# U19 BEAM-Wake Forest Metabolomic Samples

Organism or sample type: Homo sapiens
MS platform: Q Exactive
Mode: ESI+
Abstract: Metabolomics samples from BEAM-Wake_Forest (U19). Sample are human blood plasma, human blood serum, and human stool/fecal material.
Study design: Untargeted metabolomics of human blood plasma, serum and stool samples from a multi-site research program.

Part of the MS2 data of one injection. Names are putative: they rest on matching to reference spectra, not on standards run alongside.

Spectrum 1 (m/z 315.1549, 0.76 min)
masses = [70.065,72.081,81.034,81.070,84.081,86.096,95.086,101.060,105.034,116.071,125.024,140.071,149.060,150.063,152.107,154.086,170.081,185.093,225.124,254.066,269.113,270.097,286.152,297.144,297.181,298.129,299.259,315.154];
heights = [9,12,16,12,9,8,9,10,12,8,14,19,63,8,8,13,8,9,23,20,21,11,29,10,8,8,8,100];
assignment = ["C4H8N+","C4H10N+","C5H5O+","C6H9+","C5H10N+","C5H12N+","C7H11+","C5H9O2+","C7H5O+","C5H10NO2+","C6H5O3+","C7H10NO2+","C9H9O2+","","C9H14NO+","C8H12NO2+","C8H12NO3+","C8H13N2O3+","C11H17N2O3+ (loss of C3H6O3)","","C12H17N2O5+ (loss of C2H6O)","C12H16NO6+ (loss of C2H7N)","C13H22N2O5+•","C14H21N2O5+ (loss of H2O)","","C14H20NO6+ (loss of NH3)","","C14H23N2O6+ (precursor)"]
-> The ion is C14H23N2O6+. Estimated probability 0.97.

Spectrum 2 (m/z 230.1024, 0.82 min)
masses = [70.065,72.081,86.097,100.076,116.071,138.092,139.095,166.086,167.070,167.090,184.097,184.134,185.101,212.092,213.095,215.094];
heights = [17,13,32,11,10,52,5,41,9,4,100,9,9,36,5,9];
assignment = ["C4H8N+","C4H10N+","C5H12N+","C5H10NO+","C5H10NO2+","C8H12NO+ (loss of C2H4O4)","","C9H12NO2+ (loss of CH2O2 + H2O)","C9H11O3+ (loss of CH5NO2)","","C9H14NO3+ (loss of CH2O2)","","","C10H14NO4+ (loss of H2O)","",""]
-> The ion is C10H16NO5+. Estimated probability 1.00.

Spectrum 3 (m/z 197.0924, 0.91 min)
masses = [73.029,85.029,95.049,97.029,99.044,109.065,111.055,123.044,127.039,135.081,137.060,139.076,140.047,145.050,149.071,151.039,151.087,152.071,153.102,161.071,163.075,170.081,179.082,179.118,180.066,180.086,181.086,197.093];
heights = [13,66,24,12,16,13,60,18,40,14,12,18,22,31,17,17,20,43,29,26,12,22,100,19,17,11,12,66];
assignment = ["C3H5O2+","C4H5O2+","C6H7O+","C5H5O2+","C5H7O2+ (loss of C4H6N2O)","C7H9O+ (loss of C2H4N2O2)","C5H7N2O+ (loss of C4H6O2)","C7H7O2+ (loss of C2H6N2O)","C6H7O3+ (loss of C3H6N2)","","C8H9O2+ (loss of CH4N2O)","C8H11O2+ (loss of CH2N2O)","C7H8O3+•","","C8H9N2O+ (loss of CH4O2)","C8H7O3+ (loss of CH6N2)","C8H11N2O+ (loss of CH2O2)","C8H10NO2+ (loss of CH3NO)","C8H13N2O+ (loss of CO2)","C9H9N2O+ (loss of 2 H2O)","","C8H12NO3+ (loss of HCN)","C9H11N2O2+ (loss of H2O)","","C9H10NO3+ (loss of NH3)","","","C9H13N2O3+ (precursor)"]
-> C9H13N2O3+ fits the precursor and fragments; [M+H]+ of C9H12N2O3. Structure not assigned.

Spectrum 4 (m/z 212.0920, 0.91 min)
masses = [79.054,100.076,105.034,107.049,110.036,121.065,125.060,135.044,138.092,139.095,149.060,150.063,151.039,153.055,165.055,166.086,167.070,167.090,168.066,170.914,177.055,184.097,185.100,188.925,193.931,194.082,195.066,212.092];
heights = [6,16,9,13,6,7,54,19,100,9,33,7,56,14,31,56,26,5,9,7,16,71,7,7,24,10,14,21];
assignment = ["C6H7+","C5H10NO+","C7H5O+","C7H7O+","","C8H9O+ (loss of C2H5NO3)","C7H9O2+ (loss of C3H5NO2)","C8H7O2+ (loss of C2H7NO2)","C8H12NO+ (loss of C2H2O3)","","C9H9O2+ (loss of CH5NO2)","","C8H7O3+ (loss of C2H7NO)","C8H9O3+ (loss of C2H5NO)","C9H9O3+ (loss of CH5NO)","C9H12NO2+ (loss of CH2O2)","C9H11O3+ (loss of CH3NO)","","C8H10NO3+ (loss of C2H4O)","","C10H9O3+ (loss of H2O + NH3)","C9H14NO3+ (loss of CO)","","","","C10H12NO3+ (loss of H2O)","C10H11O4+ (loss of NH3)","C10H14NO4+ (precursor)"]
-> The ion is C10H14NO4+. Estimated probability 1.00.

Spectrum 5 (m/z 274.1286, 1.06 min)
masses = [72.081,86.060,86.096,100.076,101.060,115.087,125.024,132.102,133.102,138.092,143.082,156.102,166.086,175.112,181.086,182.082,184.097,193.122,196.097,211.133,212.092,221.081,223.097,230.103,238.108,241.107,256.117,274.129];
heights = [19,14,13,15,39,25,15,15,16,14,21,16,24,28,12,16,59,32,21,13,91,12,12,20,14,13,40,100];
assignment = ["C4H10N+","C4H8NO+","C5H12N+","C5H10NO+","C5H9O2+","","C6H5O3+","C6H14NO2+","C10H13+","C8H12NO+","","C8H14NO2+","C9H12NO2+","","C10H13O3+ (loss of C2H7NO3)","C9H12NO3+ (loss of C3H8O3)","C9H14NO3+ (loss of C3H6O3)","","C10H14NO3+ (loss of C2H6O3)","","C10H14NO4+ (loss of C2H6O2)","C12H13O4+ (loss of 2 H2O + NH3)","","C10H16NO5+ (loss of C2H4O)","C12H16NO4+ (loss of 2 H2O)","","C12H18NO5+ (loss of H2O)","C12H20NO6+ (precursor)"]
-> Likely formula C12H19NO6 ([M+H]+, ion C12H20NO6+). Estimated probability 0.84.

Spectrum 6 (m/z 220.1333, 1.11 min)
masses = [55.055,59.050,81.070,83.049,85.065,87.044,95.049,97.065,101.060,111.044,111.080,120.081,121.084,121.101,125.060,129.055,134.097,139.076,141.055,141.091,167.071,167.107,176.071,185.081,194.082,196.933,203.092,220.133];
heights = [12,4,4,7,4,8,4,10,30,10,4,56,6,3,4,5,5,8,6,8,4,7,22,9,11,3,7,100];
assignment = ["C4H7+","C3H7O+","C6H9+","C5H7O+","C5H9O+","C4H7O2+","C6H7O+","C6H9O+","C5H9O2+","C6H7O2+","C7H11O+","C8H10N+","","C9H13+ (loss of C4H5NO2)","C7H9O2+ (loss of C6H9N)","","C9H12N+ (loss of C4H6O2)","C8H11O2+ (loss of C5H7N)","","C8H13O2+ (loss of C5H5N)","","C10H15O2+ (loss of C3H3N)","C10H10NO2+ (loss of C3H8)","","","","","C13H18NO2+ (precursor)"]
-> The ion is C13H18NO2+. Estimated probability 0.93.

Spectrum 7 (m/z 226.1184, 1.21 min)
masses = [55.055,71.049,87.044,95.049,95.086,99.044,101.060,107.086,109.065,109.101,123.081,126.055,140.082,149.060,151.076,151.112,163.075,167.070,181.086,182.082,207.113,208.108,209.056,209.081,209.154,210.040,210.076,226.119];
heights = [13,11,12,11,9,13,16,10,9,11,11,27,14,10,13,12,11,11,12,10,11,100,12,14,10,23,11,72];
assignment = ["C4H7+","C4H7O+","C4H7O2+","C6H7O+","C7H11+","C5H7O2+","C5H9O2+","C8H11+","C7H9O+","C8H13+","C8H11O+","C6H8NO2+","C6H10N3O+ (loss of C4H6O2)","C9H9O2+ (loss of CH7N3O)","C9H11O2+ (loss of CH5N3O)","","","C9H11O3+ (loss of CH5N3)","","C9H12NO3+ (loss of CH4N2)","","C10H14N3O2+ (loss of H2O)","","","","","","C10H16N3O3+ (precursor)"]
-> Likely formula C10H15N3O3 ([M+H]+, ion C10H16N3O3+). Estimated probability 0.92.

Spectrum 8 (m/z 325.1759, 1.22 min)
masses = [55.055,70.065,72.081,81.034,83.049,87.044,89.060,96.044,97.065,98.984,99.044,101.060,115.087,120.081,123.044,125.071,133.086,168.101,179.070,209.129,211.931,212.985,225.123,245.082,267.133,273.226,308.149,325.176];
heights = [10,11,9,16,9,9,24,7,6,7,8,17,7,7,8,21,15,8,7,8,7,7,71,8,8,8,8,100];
assignment = ["C4H7+","C4H8N+","C4H10N+","C5H5O+","C5H7O+","C4H7O2+","C4H9O2+","C5H6NO+","C6H9O+","","C5H7O2+","C5H9O2+","C5H11N2O+","C8H10N+","C7H7O2+","C6H9N2O+","C6H13O3+","C9H14NO2+","C10H11O3+","C11H17N2O2+","","","C11H17N2O3+","","C13H19N2O4+ (loss of C3H6O)","","C16H22NO5+ (loss of NH3)","C16H25N2O5+ (precursor)"]
-> Likely formula C16H24N2O5 ([M+H]+, ion C16H25N2O5+). Estimated probability 0.84.

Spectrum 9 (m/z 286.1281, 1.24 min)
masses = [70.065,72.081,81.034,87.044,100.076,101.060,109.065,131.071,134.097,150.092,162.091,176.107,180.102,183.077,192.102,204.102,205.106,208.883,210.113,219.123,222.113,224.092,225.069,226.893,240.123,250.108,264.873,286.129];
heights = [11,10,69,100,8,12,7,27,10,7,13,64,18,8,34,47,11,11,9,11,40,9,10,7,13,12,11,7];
assignment = ["C4H8N+","C4H10N+","C5H5O+","C4H7O2+","C5H10NO+","C5H9O2+","C7H9O+","C6H11O3+","C9H12N+","C9H12NO+","C10H12NO+","C11H14NO+","C10H14NO2+","","C11H14NO2+ (loss of C2H6O4)","C12H14NO2+ (loss of CH6O4)","","","C11H16NO3+ (loss of C2H4O3)","C10H19O5+ (loss of C3HNO)","C12H16NO3+ (loss of CH2O2 + H2O)","C11H14NO4+ (loss of C2H6O2)","","","C12H18NO4+ (loss of CH2O2)","C13H16NO4+ (loss of 2 H2O)","","C13H20NO6+ (precursor)"]
-> Likely formula C13H19NO6 ([M+H]+, ion C13H20NO6+). Estimated probability 0.92.

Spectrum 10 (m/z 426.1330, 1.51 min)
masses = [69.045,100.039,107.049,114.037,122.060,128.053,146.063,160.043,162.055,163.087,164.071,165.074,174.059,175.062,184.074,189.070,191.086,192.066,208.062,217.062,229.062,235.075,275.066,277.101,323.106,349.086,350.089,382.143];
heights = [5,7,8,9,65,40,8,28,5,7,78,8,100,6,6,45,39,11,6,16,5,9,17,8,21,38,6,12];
assignment = ["C3H5N2+","C4H6NO2+","C7H7O+","C5H8NS+","C7H8NO+","C6H10NS+","C6H12NOS+","C6H10NO2S+","C9H8NO2+","C9H11N2O+","C9H10NO2+","","C7H12NO2S+","","","","","C10H10NO3+","","","","","C13H11N2O5+","C14H17N2O2S+","C15H19N2O4S+","C16H17N2O5S+ (loss of C2H7NO2)","","C17H24N3O5S+ (loss of CO2)"]
-> Likely formula C18H23N3O7S ([M+H]+, ion C18H24N3O7S+). Estimated probability 0.98.
Structure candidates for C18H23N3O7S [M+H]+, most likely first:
  CC(=O)NC(C(=O)NC(C(=O)O)C1NC(C(=O)O)C(C)(C)S1)c1ccc(O)cc1 (in silico), p=0.09
  CC(=O)NC(C(=O)NC(C=NC(C(=O)O)C(C)(C)S)C(=O)O)c1ccc(O)cc1 (in silico), p=0.04
  not listed, p=0.87

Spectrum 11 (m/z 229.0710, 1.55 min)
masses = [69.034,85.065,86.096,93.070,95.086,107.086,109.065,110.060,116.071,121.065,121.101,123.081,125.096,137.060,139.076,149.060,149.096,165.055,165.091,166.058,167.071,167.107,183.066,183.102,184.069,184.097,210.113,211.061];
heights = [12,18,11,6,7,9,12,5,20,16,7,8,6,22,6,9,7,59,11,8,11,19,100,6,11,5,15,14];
assignment = ["C4H5O+","C5H9O+","","C7H9+","C7H11+","C8H11+","C7H9O+","","","C8H9O+","","C8H11O+","","C8H9O2+ (loss of C2H4O4)","C8H11O2+ (loss of C2H2O4)","C9H9O2+ (loss of CH4O4)","","C9H9O3+ (loss of CH2O2 + H2O)","","","C9H11O3+ (loss of CH2O3)","","C9H11O4+ (loss of CH2O2)","","","","","C10H11O5+ (loss of H2O)"]
-> Formula C10H12O6 ([M+H]+), rings plus double bonds: 5. No structure assigned.

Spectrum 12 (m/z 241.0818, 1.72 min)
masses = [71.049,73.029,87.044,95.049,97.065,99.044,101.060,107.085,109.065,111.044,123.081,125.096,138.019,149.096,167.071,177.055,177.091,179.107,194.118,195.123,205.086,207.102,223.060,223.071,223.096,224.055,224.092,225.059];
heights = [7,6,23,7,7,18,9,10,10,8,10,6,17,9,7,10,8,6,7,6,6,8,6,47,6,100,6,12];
assignment = ["C4H7O+","C3H5O2+","C4H7O2+","C6H7O+","C6H9O+","C5H7O2+","C5H9O2+","C8H11+","C7H9O+","C6H7O2+","C8H11O+","C8H13O+","C6H4NO3+","","C9H11O3+ (loss of CH2N2O2)","","","","","","","","","C10H11N2O4+ (loss of H2O)","","C10H10NO5+ (loss of NH3)","",""]
-> The ion is C10H13N2O5+. Estimated probability 0.99.

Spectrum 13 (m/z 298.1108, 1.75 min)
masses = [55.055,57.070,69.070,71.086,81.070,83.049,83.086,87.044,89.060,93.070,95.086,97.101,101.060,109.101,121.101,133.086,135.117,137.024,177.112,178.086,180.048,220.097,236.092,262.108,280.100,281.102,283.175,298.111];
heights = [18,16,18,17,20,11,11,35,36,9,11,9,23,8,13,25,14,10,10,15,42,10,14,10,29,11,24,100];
assignment = ["C4H7+","C4H9+","C5H9+","C5H11+","C6H9+","C5H7O+","C6H11+","C4H7O2+","","C7H9+","C7H11+","C7H13+","C5H9O2+","C8H13+","C9H13+","","C10H15+","C7H5O3+","","C10H12NO2+","C9H10NOS+","C12H14NO3+ (loss of C2H6OS)","C12H14NO4+ (loss of C2H6S)","C14H16NO4+ (loss of H4S)","C14H18NO3S+ (loss of H2O)","","","C14H20NO4S+ (precursor)"]
-> Likely formula C14H19NO4S ([M+H]+, ion C14H20NO4S+). Estimated probability 0.78.

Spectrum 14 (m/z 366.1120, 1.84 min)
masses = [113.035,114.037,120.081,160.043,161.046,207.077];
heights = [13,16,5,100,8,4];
assignment = ["C4H5N2O2+","C5H8NS+","C8H10N+","C6H10NO2S+","","C10H11N2O3+"]
-> Likely formula C16H19N3O5S ([M+H]+, ion C16H20N3O5S+). Class: Peptidomimetics. Estimated probability 0.97.
Structure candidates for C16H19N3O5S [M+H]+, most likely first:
  amoxicillin diketopiperazine, CC1(C)SC(C2NC(=O)C(c3ccc(O)cc3)NC2=O)NC1C(=O)O, p=0.18
  not listed, p=0.82

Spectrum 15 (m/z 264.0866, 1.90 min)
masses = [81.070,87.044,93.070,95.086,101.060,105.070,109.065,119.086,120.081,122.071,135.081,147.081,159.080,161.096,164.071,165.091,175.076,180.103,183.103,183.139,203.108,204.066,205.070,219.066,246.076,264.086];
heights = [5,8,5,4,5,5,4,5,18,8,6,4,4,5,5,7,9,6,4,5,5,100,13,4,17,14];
assignment = ["C6H9+","C4H7O2+","C7H9+","C7H11+","C5H9O2+","C8H9+","C7H9O+","C9H11+","C8H10N+","","C9H11O+","C10H11O+","C11H11O+","C11H13O+","C9H10NO2+","C10H13O2+ (loss of C3HNO3)","C11H11O2+ (loss of C2H3NO3)","C10H14NO2+ (loss of C3O3)","","","","C11H10NO3+ (loss of C2H4O2)","","C12H11O4+ (loss of CH3NO)","C13H12NO4+ (loss of H2O)","C13H14NO5+ (precursor)"]
-> Likely formula C13H13NO5 ([M+H]+, ion C13H14NO5+). Estimated probability 0.72.

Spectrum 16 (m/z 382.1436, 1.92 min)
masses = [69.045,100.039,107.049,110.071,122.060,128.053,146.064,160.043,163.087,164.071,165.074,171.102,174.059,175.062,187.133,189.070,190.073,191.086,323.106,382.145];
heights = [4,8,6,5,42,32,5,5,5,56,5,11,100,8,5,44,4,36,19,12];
assignment = ["C3H5N2+","C4H6NO2+","C7H7O+","C5H8N3+","C7H8NO+","C6H10NS+","C6H12NOS+","C6H10NO2S+","C9H11N2O+","C9H10NO2+","","C9H15O3+","C7H12NO2S+","","C10H19O3+","","","","C15H19N2O4S+ (loss of C2H5NO)","C17H24N3O5S+ (precursor)"]
-> Likely formula C17H23N3O5S ([M+H]+, ion C17H24N3O5S+). Class: Carboxylic acids and derivatives. Estimated probability 0.98.
Structure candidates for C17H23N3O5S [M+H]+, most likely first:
  CC(=O)NC(C(=O)NCC1NC(C(=O)O)C(C)(C)S1)c1ccc(O)cc1 (in silico), p=0.16
  not listed, p=0.84

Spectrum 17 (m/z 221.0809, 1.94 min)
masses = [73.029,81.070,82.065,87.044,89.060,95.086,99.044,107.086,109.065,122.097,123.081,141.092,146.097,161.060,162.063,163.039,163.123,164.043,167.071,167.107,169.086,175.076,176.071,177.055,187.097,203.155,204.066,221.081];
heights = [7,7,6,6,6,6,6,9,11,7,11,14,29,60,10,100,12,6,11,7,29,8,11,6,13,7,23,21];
assignment = ["C3H5O2+","C6H9+","","C4H7O2+","C4H9O2+","","C5H7O2+","C8H11+","C7H9O+","","C8H11O+ (loss of C4H2O3)","","","C10H9O2+ (loss of C2H4O2)","","C9H7O3+ (loss of C3H6O)","","","C9H11O3+ (loss of C3H2O)","","","C11H11O2+ (loss of CH2O2)","","C10H9O3+ (loss of C2H4O)","","","","C12H13O4+ (precursor)"]
-> The ion is C12H13O4+. Estimated probability 0.93.

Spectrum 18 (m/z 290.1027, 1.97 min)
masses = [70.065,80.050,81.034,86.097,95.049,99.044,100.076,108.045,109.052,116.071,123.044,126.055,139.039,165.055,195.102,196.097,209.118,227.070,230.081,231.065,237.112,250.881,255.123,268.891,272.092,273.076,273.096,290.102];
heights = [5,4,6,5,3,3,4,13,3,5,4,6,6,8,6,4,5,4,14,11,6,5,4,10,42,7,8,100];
assignment = ["C4H8N+","C5H6N+","C5H5O+","","C6H7O+","C5H7O2+","C5H10NO+","C6H6NO+","","C5H10NO2+","C7H7O2+","C6H8NO2+","C7H7O3+","C9H9O3+","","","","C14H11O3+ (loss of CH5NO2)","C13H12NO3+ (loss of C2H4O2)","C13H11O4+ (loss of C2H5NO)","","","","","C15H14NO4+ (loss of H2O)","C15H13O5+ (loss of NH3)","","C15H16NO5+ (precursor)"]
-> The ion is C15H16NO5+. Estimated probability 0.98.

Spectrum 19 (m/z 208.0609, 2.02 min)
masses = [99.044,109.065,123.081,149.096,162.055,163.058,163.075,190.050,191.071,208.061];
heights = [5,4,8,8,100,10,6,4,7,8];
assignment = ["C5H7O2+","C7H9O+ (loss of C3HNO3)","","","C9H8NO2+ (loss of CH2O2)","","","C10H8NO3+ (loss of H2O)","","C10H10NO4+ (precursor)"]
-> The ion is C10H10NO4+. Estimated probability 0.91.

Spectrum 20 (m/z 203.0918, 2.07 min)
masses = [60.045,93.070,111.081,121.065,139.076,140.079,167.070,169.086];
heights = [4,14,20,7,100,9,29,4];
assignment = ["","C7H9+","C7H11O+ (loss of C2H4O4)","C8H9O+ (loss of CH6O4)","C8H11O2+ (loss of CH2O2 + H2O)","","C9H11O3+ (loss of 2 H2O)",""]
-> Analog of Azelaic acid (O=C(O)CCCCCCCC(=O)O); mass difference +13.9793, +O -H2. So [M+H]+ of C9H14O5. The scaffold is a hypothesis.

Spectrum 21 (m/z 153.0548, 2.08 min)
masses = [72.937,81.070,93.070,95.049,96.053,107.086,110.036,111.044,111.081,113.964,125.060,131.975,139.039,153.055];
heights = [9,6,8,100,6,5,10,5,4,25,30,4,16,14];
assignment = ["","","","C6H7O+ (loss of C2H2O2)","","","","C6H7O2+ (loss of C2H2O)","","","C7H9O2+ (loss of CO)","","","C8H9O3+ (precursor)"]
-> Level 3: related to the [M+H]+ ion of 3,4-Dimethoxy-5-hydroxybenzaldehyde, COc1cc(C=O)cc(O)c1OC, with -CH2O (-30.0106 Da). Likely C8H8O3, observed as [M+H]+. The scaffold is a hypothesis.

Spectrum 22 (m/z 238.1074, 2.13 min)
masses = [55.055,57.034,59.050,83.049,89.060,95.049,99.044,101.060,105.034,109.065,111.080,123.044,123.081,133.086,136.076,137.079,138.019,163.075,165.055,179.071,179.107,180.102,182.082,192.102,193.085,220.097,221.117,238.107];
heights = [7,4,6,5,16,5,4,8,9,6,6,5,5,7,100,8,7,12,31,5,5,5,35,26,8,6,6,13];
assignment = ["","C3H5O+","","","C4H9O2+","","","","","","","C7H7O2+","","C6H13O3+","C8H10NO+","","","","C9H9O3+ (loss of C3H7NO)","","","","C9H12NO3+ (loss of C3H4O)","C11H14NO2+ (loss of CH2O2)","","C12H14NO3+ (loss of H2O)","","C12H16NO4+ (precursor)"]
-> [M+H]+ of C12H15NO4; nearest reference CCC(=O)NC(Cc1ccc(O)cc1)C(=O)O, or a close isomer.
